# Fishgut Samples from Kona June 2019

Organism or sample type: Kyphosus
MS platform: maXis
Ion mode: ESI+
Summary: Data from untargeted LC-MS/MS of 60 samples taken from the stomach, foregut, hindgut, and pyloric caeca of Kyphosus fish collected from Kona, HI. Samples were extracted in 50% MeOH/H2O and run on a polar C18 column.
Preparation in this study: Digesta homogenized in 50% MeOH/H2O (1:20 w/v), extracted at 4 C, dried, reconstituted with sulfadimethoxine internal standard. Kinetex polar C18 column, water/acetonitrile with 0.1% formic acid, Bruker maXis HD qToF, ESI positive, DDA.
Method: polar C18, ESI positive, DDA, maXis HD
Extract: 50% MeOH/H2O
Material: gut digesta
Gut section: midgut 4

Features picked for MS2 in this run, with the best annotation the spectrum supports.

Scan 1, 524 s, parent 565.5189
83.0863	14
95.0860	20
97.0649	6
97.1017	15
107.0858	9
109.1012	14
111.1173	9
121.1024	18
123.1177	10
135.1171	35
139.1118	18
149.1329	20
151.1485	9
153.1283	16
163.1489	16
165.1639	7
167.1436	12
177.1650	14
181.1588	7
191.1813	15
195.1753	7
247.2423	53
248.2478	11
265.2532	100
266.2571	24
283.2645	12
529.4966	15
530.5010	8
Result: Composition C36H69O4+; not identified further. Class: Fatty Acyls.
Assigned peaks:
  83.0863 C6H11+
  95.0860 C7H11+
  97.0649 C6H9O+
  97.1017 C7H13+
  107.0858 C8H11+
  109.1012 C8H13+
  111.1173 C8H15+
  121.1024 C9H13+
  123.1177 C9H15+
  135.1171 C10H15+
  139.1118 C9H15O+
  149.1329 C11H17+
  151.1485 C11H19+
  153.1283 C10H17O+
  163.1489 C12H19+
  165.1639 C12H21+
  167.1436 C11H19O+
  177.1650 C13H21+
  181.1588 C12H21O+
  195.1753 C13H23O+
  247.2423 C18H31+
  265.2532 C18H33O+
  283.2645 C18H35O2+
  529.4966 C36H65O2+ (loss of 2 H2O)

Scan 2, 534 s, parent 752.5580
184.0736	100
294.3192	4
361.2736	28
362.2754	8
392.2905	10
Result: Composition C43H79NO7P+; not identified further. Class: Glycerophospholipids.
Assigned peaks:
  184.0736 C5H15NO4P+
  361.2736 C23H37O3+

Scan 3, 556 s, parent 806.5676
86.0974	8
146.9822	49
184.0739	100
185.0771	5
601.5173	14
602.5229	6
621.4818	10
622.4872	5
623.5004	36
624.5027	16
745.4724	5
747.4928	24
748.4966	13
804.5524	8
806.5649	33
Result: Likely formula C46H80NO8P ([M+H]+, ion C46H81NO8P+). Class: Glycerophospholipids.
Assigned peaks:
  86.0974 C5H12N+
  184.0739 C5H15NO4P+
  601.5173 C39H69O4+
  623.5004 C34H72O7P+
  806.5649 C46H81NO8P+ (precursor)

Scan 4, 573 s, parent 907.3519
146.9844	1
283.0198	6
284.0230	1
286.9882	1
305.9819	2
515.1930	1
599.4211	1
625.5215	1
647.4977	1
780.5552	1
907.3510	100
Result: Unassigned.

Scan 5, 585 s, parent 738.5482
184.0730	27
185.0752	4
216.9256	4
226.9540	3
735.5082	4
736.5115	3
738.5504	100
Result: Level 3: PC O-34:5 | C42H76NO7P | [M+H]+. Only the total of carbons and double bonds is known.
Assigned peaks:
  184.0730 C5H15NO4P+
  738.5504 C42H77NO7P+ (precursor)
